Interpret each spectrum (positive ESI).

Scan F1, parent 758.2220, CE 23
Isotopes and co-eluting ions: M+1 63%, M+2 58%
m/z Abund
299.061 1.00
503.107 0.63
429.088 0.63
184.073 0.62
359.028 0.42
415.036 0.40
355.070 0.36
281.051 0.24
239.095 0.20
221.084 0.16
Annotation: Unknown. Elutes at 10.4 min.

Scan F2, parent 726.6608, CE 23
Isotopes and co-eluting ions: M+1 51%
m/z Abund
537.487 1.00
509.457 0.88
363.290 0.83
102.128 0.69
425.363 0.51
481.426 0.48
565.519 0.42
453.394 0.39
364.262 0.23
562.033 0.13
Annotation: Composition C44H88NO6+; not identified further. (p = 0.99). Elutes at 10.3 min.
Annotated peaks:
- 363.290 C23H39O3+
- 425.363 C26H49O4+
- 453.394 C28H53O4+
- 481.426 C30H57O4+
- 509.457 C32H61O4+
- 537.487 C34H65O4+
- 565.519 C36H69O4+

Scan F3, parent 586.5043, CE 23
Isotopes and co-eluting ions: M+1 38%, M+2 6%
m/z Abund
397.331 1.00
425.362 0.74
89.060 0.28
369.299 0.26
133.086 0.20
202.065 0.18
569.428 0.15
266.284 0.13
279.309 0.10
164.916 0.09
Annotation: Ion formula probably C34H68NO6+. Elutes at 9.9 min.
Annotated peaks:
- 266.284 C18H36N+
- 369.299 C22H41O4+
- 397.331 C24H45O4+
- 425.362 C26H49O4+

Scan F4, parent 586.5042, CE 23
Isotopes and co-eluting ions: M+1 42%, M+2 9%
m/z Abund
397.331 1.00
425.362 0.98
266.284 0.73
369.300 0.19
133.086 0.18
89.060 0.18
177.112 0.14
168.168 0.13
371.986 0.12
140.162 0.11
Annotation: Composition C34H68NO6+; not identified further. (p = 1.00). Elutes at 9.5 min.
Annotated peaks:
- 266.284 C18H36N+
- 369.300 C22H41O4+
- 397.331 C24H45O4+
- 425.362 C26H49O4+

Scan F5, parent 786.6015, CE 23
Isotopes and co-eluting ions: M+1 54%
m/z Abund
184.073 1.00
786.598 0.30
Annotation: Composition C44H85NO8P+; not identified further. (p = 0.92). Elutes at 10.3 min.
Annotated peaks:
- 184.073 C5H15NO4P+
- 786.598 C44H85NO8P+ (precursor)

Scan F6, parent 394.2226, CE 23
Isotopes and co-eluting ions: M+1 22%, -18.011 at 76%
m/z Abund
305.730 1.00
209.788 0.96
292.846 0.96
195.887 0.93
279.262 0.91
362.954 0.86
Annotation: Not annotated. Elutes at 9.7 min.

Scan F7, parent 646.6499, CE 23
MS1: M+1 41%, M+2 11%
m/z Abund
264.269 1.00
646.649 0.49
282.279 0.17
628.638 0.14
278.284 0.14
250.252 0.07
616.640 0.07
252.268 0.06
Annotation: Composition C43H84NO2+; not identified further. (p = 0.99). Elutes at 9.6 min.
Annotated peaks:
- 250.252 C17H32N+
- 252.268 C17H34N+
- 264.269 C18H34N+
- 278.284 C19H36N+
- 282.279 C18H36NO+
- 616.640 C42H82NO+ (CH2O lost)
- 628.638 C43H82NO+ (H2O lost)
- 646.649 C43H84NO2+ (precursor)

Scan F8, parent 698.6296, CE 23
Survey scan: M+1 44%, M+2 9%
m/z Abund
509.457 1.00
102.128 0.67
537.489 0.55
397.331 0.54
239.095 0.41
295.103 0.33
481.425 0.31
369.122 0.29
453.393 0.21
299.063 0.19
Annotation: Composition C42H84NO6+; not identified further. Class: Glycerolipids. (p = 0.99). Elutes at 10.2 min.
Annotated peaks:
- 397.331 C24H45O4+
- 453.393 C28H53O4+
- 481.425 C30H57O4+
- 509.457 C32H61O4+
- 537.489 C34H65O4+

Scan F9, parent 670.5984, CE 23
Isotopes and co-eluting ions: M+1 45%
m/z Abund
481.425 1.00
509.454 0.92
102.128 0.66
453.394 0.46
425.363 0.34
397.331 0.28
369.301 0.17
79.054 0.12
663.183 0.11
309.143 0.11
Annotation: Composition C40H80NO6+; not identified further. (p = 0.99). Elutes at 9.8 min.
Annotated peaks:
- 79.054 C6H7+
- 397.331 C24H45O4+
- 425.363 C26H49O4+
- 453.394 C28H53O4+
- 481.425 C30H57O4+

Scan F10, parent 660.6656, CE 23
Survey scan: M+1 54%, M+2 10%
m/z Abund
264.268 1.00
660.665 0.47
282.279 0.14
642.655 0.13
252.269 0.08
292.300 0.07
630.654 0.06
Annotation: Composition C44H86NO2+; not identified further. (p = 1.00). Elutes at 9.8 min.
Annotated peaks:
- 252.269 C17H34N+
- 264.268 C18H34N+
- 282.279 C18H36NO+
- 292.300 C20H38N+
- 630.654 C43H84NO+ (CH2O lost)
- 642.655 C44H84NO+ (H2O lost)
- 660.665 C44H86NO2+ (precursor)

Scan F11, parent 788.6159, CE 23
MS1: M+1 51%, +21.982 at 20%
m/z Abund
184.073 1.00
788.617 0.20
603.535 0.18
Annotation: Fragments are those of a phosphatidylcholine. Mass fits PC 36:1, C44H86NO8P, as [M+H]+. Elutes at 10.2 min.
Annotated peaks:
- 184.073 C5H15NO4P+
- 603.535 C39H71O4+
- 788.617 C44H87NO8P+ (precursor)

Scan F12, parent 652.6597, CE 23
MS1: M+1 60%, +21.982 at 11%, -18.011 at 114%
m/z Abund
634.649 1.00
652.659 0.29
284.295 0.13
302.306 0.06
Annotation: C42H85NO3, seen as [M+H]+: Cer 42:0;O2. Elutes at 9.5 min.
Annotated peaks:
- 284.295 C18H38NO+
- 302.306 C18H40NO2+
- 634.649 C42H84NO2+ (H2O lost)
- 652.659 C42H86NO3+ (precursor)

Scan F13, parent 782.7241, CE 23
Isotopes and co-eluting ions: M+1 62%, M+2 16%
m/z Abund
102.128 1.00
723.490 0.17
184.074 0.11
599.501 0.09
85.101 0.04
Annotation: Composition C48H96NO6+; not identified further. (p = 0.95). Elutes at 9.6 min.
Annotated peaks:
- 85.101 C6H13+
- 184.074 C9H12O4+•

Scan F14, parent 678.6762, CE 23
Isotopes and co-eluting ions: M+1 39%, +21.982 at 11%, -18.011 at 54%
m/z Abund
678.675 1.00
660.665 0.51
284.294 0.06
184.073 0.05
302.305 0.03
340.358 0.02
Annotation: Likely formula C44H87NO3 ([M+H]+, ion C44H88NO3+). Class: Sphingolipids. (p = 0.97). Elutes at 9.5 min.
Annotated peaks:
- 284.294 C18H38NO+
- 302.305 C18H40NO2+
- 340.358 C22H46NO+
- 660.665 C44H86NO2+ (H2O lost)
- 678.675 C44H88NO3+ (precursor)

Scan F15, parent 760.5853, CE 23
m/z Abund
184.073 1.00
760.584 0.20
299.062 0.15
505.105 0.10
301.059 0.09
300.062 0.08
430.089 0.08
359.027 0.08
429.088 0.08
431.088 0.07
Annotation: Likely formula C42H82NO8P ([M+H]+, ion C42H83NO8P+). (p = 0.93). Elutes at 10.5 min.
Annotated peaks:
- 184.073 C5H15NO4P+
- 760.584 C42H83NO8P+ (precursor)

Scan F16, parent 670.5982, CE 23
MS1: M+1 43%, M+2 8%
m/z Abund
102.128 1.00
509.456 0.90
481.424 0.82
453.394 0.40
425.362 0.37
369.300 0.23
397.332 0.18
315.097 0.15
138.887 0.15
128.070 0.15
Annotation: Composition C40H80NO6+; not identified further. (p = 0.99). Elutes at 10.5 min.
Annotated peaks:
- 369.300 C22H41O4+
- 425.362 C26H49O4+
- 453.394 C28H53O4+
- 481.424 C30H57O4+
- 509.456 C32H61O4+

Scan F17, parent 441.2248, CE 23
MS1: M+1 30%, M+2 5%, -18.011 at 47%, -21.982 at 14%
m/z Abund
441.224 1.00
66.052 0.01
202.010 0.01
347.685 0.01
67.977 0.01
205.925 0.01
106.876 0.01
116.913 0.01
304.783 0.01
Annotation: Unknown. Elutes at 9.8 min.

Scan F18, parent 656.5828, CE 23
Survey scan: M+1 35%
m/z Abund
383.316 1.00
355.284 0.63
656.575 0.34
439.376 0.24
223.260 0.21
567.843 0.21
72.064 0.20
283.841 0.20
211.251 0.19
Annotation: Level 3: TG 36:0 | C39H74O6 | [M+NH4]+. Elutes at 9.5 min.
Annotated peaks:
- 355.284 C21H39O4+
- 383.316 C23H43O4+
- 656.575 C39H78NO6+ (precursor)

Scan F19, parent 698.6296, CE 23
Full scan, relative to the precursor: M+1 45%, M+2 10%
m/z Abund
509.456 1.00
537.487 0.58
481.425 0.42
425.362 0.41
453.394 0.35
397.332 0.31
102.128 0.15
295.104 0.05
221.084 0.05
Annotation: Likely formula C42H80O6 ([M+NH4]+, ion C42H84NO6+). (p = 0.99). Elutes at 9.6 min.
Annotated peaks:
- 397.332 C24H45O4+
- 425.362 C26H49O4+
- 453.394 C28H53O4+
- 481.425 C30H57O4+
- 509.456 C32H61O4+
- 537.487 C34H65O4+

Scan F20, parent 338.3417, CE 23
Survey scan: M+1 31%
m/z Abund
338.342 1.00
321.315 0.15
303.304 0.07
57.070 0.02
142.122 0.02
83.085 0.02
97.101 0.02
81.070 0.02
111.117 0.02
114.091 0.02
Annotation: Likely formula C22H43NO ([M+H]+, ion C22H44NO+). (p = 0.95). Elutes at 10.5 min.
Annotated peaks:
- 57.070 C4H9+
- 81.070 C6H9+
- 83.085 C6H11+
- 97.101 C7H13+
- 111.117 C8H15+
- 114.091 C6H12NO+
- 142.122 C8H16NO+
- 303.304 C22H39+ (H2O + NH3 lost)
- 321.315 C22H41O+ (NH3 lost)
- 338.342 C22H44NO+ (precursor)

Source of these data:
Species: Homo sapiens
Acquired on: Thermo Orbitrap Exploris 240
Material: cultured fibroblast cells
Time: 72 hours post infection
Strain: HFF-hTERT fibroblasts
Treatment: HCMV infection (TB40/E-GFP)
Sample metadata: sample source: Primary human fibroblast cells (HFF)
Project: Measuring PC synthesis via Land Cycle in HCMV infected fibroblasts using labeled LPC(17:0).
